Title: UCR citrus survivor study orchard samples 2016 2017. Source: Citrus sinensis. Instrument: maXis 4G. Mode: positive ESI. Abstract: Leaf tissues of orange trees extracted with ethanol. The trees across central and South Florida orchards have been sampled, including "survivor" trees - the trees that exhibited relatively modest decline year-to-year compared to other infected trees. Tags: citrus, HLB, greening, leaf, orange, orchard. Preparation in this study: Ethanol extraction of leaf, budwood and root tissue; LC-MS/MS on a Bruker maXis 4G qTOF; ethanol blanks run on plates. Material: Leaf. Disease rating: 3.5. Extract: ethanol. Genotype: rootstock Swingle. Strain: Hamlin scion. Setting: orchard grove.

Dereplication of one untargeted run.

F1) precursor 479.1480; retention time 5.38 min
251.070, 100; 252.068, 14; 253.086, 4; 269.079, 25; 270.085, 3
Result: Composition C28H24NaO6+; not identified further. Likely class: Coumarins and derivatives.

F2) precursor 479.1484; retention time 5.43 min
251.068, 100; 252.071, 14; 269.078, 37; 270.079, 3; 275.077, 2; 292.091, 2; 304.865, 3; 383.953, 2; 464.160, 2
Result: Composition C28H24NaO6+; not identified further. Likely class: Coumarins and derivatives.
Assigned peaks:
  251.068: C14H12NaO3+
  269.078: C14H14NaO4+

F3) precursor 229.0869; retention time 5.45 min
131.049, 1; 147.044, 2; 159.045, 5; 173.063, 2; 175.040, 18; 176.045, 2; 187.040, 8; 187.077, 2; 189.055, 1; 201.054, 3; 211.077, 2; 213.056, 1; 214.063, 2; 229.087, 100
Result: Composition C14H13O3+; not identified further. Likely class: Coumarins and derivatives.
Assigned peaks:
  131.049: C9H7O+
  147.044: C9H7O2+
  159.045: C10H7O2+
  175.040: C10H7O3+
  187.040: C11H7O3+
  187.077: C12H11O2+
  189.055: C11H9O3+
  201.054: C12H9O3+
  211.077: C14H11O2+
  213.056: C13H9O3+
  229.087: precursor

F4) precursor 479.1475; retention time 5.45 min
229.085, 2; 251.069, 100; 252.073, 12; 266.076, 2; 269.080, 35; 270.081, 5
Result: Composition C28H24NaO6+; not identified further. Likely class: Coumarins and derivatives.

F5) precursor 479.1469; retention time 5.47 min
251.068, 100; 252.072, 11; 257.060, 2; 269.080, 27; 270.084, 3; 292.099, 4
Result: Composition C28H24NaO6+; not identified further. Likely class: Coumarins and derivatives.
Assigned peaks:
  251.068: C14H12NaO3+

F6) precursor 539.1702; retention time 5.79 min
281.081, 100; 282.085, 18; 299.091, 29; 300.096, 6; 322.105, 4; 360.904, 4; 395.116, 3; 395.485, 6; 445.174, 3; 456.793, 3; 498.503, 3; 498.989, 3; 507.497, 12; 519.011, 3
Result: Composition C30H28NaO8+; not identified further.

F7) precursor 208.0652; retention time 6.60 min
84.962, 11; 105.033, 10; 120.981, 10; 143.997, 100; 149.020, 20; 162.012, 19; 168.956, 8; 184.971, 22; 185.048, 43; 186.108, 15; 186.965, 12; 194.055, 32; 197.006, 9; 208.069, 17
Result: Unknown.

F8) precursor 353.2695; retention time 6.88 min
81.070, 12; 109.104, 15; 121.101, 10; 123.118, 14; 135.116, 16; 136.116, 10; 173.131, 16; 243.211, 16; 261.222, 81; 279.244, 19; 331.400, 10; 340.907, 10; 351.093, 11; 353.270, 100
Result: Composition C21H37O4+; not identified further.
Assigned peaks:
  81.070: C6H9+
  121.101: C9H13+
  123.118: C9H15+
  135.116: C10H15+
  243.211: C18H27+
  261.222: C18H29O+
  353.270: precursor

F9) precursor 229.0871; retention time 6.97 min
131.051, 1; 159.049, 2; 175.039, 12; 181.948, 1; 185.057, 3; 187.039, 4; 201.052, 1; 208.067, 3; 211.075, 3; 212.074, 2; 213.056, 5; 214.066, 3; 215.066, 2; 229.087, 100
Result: Composition C14H13O3+; not identified further.
Assigned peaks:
  175.039: C10H7O3+
  187.039: C11H7O3+
  211.075: C14H11O2+
  213.056: C13H9O3+
  229.087: precursor
Chance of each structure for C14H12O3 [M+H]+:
  Seselin, CC1(C)C=Cc2c(ccc3ccc(=O)oc23)O1 (17%)
  angenomalin, C=C(C)C1Cc2c(ccc3ccc(=O)oc23)O1 (7%)
  2-prop-1-en-2-yl-2,3-dihydrofuro[2,3-g]chromen-6-one, C=C(C)C1Cc2cc3oc(=O)ccc3cc2O1 (5%)
  something else (71%)

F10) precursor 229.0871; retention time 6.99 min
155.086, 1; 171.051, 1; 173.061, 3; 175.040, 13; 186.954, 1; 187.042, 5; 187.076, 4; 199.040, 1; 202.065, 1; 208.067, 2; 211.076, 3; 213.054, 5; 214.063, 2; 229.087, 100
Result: Composition C14H13O3+; not identified further. Likely class: Coumarins and derivatives.
Assigned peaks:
  155.086: C12H11+
  173.061: C11H9O2+
  175.040: C10H7O3+
  187.076: C12H11O2+
  199.040: C12H7O3+
  211.076: C14H11O2+
  213.054: C13H9O3+
  229.087: precursor
Chance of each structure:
  Seselin, CC1(C)C=Cc2c(ccc3ccc(=O)oc23)O1 as [M+H]+ (24%)
  Marmesin, CC(C)(O)C1Cc2cc3ccc(=O)oc3cc2O1 as [M+H-H2O]+ (9%)
  2,2-dimethylpyrano[2,3-b]chromen-5-one, CC1(C)C=Cc2c(oc3ccccc3c2=O)O1 as [M+H]+ (9%)
  2,2-dimethylpyrano[3,2-h]chromen-9-one, CC1(C)C=Cc2ccc3ccc(=O)oc3c2O1 as [M+H]+ (8%)
  something else (50%)

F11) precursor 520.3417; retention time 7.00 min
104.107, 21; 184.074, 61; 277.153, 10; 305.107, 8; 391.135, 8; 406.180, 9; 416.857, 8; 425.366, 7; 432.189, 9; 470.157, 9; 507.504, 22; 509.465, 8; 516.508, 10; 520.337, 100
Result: Lipid: LPC 18:2 (C26H50NO7P, [M+H]+). Double-bond position and branching are not determined.
Assigned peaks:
  104.107: C5H14NO+
  184.074: C5H15NO4P+
  425.366: C26H49O4+
  520.337: precursor

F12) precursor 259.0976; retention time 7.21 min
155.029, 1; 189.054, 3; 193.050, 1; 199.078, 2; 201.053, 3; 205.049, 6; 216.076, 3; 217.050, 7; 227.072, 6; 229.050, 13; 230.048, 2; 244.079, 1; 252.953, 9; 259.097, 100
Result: Composition C15H15O4+; not identified further.
Assigned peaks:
  189.054: C11H9O3+
  193.050: C10H9O4+
  205.049: C11H9O4+
  217.050: C12H9O4+
  227.072: C14H11O3+
  229.050: C13H9O4+
  259.097: precursor

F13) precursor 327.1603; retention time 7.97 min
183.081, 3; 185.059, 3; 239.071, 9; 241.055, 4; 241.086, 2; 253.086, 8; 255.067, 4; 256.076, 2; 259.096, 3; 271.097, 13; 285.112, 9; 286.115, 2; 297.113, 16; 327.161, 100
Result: Ion C20H23O4+, likely [M+H]+ of C20H22O4; structure open.
Assigned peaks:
  183.081: C13H11O+
  185.059: C12H9O2+
  239.071: C15H11O3+
  241.086: C15H13O3+
  253.086: C16H13O3+
  255.067: C15H11O4+
  259.096: C15H15O4+
  271.097: C16H15O4+
  285.112: C17H17O4+
  297.113: C18H17O4+
  327.161: precursor
Chance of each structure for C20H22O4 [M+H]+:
  Dentatin, C=CC(C)(C)c1c2c(c(OC)c3ccc(=O)oc13)C=CC(C)(C)O2 (22%)
  C=CC(C)(C)c1c(OC)c2c(c3ccc(=O)oc13)OC(C)(C)C=C2 (17%)
  something else (61%)

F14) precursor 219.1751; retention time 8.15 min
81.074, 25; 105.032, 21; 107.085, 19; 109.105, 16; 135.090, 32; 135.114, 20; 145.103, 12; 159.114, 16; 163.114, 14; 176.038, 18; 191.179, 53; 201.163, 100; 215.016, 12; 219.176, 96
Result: Composition C15H23O+; not identified further.
Assigned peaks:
  105.032: C7H5O+
  107.085: C8H11+
  145.103: C11H13+
  163.114: C11H15O+
  191.179: C14H23+
  201.163: C15H21+
  219.176: precursor

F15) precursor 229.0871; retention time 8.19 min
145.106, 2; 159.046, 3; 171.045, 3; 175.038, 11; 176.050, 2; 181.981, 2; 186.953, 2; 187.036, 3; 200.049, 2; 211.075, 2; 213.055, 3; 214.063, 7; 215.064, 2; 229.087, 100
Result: Composition C14H13O3+; not identified further.
Assigned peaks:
  159.046: C10H7O2+
  171.045: C11H7O2+
  175.038: C10H7O3+
  211.075: C14H11O2+
  213.055: C13H9O3+
  229.087: precursor
Chance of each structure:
  Seselin, CC1(C)C=Cc2c(ccc3ccc(=O)oc23)O1 as [M+H]+ (10%)
  Marmesin, CC(C)(O)C1Cc2cc3ccc(=O)oc3cc2O1 as [M+H-H2O]+ (10%)
  2-prop-1-en-2-yl-2,3-dihydrofuro[2,3-g]chromen-6-one, C=C(C)C1Cc2cc3oc(=O)ccc3cc2O1 as [M+H]+ (9%)
  something else (71%)

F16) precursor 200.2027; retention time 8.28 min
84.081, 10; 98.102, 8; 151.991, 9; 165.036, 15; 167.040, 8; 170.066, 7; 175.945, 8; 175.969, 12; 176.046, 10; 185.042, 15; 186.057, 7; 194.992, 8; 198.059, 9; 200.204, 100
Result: No annotation.

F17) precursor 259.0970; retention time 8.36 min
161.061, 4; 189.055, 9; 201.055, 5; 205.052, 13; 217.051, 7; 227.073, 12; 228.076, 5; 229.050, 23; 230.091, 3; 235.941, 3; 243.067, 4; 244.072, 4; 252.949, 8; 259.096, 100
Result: Composition C15H15O4+; not identified further.
Assigned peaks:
  161.061: C10H9O2+
  189.055: C11H9O3+
  201.055: C12H9O3+
  205.052: C11H9O4+
  217.051: C12H9O4+
  229.050: C13H9O4+
  243.067: C14H11O4+
  259.096: precursor

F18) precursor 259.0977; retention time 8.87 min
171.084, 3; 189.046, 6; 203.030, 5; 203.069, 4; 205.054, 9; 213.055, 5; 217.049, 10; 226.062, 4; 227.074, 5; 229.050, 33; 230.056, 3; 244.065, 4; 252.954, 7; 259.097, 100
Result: Composition C15H15O4+; not identified further.
Assigned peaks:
  203.069: C12H11O3+
  213.055: C13H9O3+
  217.049: C12H9O4+
  229.050: C13H9O4+
  259.097: precursor
Chance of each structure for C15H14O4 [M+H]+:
  5-Methoxyseselin, COc1cc2c(c3oc(=O)ccc13)C=CC(C)(C)O2 (9%)
  Xanthoxyletin, COc1c2c(cc3oc(=O)ccc13)OC(C)(C)C=C2 (8%)
  4-methoxy-8,8-dimethylpyrano[2,3-f]chromen-2-one, COc1cc(=O)oc2c3c(ccc12)OC(C)(C)C=C3 (7%)
  something else (76%)

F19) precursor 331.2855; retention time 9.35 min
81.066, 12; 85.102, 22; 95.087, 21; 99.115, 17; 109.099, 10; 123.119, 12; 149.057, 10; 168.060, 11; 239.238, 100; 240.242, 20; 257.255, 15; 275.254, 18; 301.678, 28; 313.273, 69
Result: Composition C19H39O4+; not identified further.
Assigned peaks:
  85.102: C6H13+
  95.087: C7H11+
  239.238: C16H31O+
  313.273: C19H37O3+

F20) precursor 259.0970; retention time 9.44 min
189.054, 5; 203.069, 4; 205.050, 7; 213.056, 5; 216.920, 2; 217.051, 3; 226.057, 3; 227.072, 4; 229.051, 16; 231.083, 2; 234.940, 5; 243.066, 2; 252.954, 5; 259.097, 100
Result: Composition C15H15O4+; not identified further.
Assigned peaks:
  189.054: C11H9O3+
  203.069: C12H11O3+
  205.050: C11H9O4+
  213.056: C13H9O3+
  217.051: C12H9O4+
  227.072: C14H11O3+
  229.051: C13H9O4+
  243.066: C14H11O4+
  259.097: precursor
Chance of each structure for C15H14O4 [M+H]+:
  4-methoxy-8,8-dimethylpyrano[2,3-f]chromen-2-one, COc1cc(=O)oc2c3c(ccc12)OC(C)(C)C=C3 (4%)
  5-Methoxyseselin, COc1cc2c(c3oc(=O)ccc13)C=CC(C)(C)O2 (4%)
  Xanthoxyletin, COc1c2c(cc3oc(=O)ccc13)OC(C)(C)C=C2 (4%)
  something else (88%)
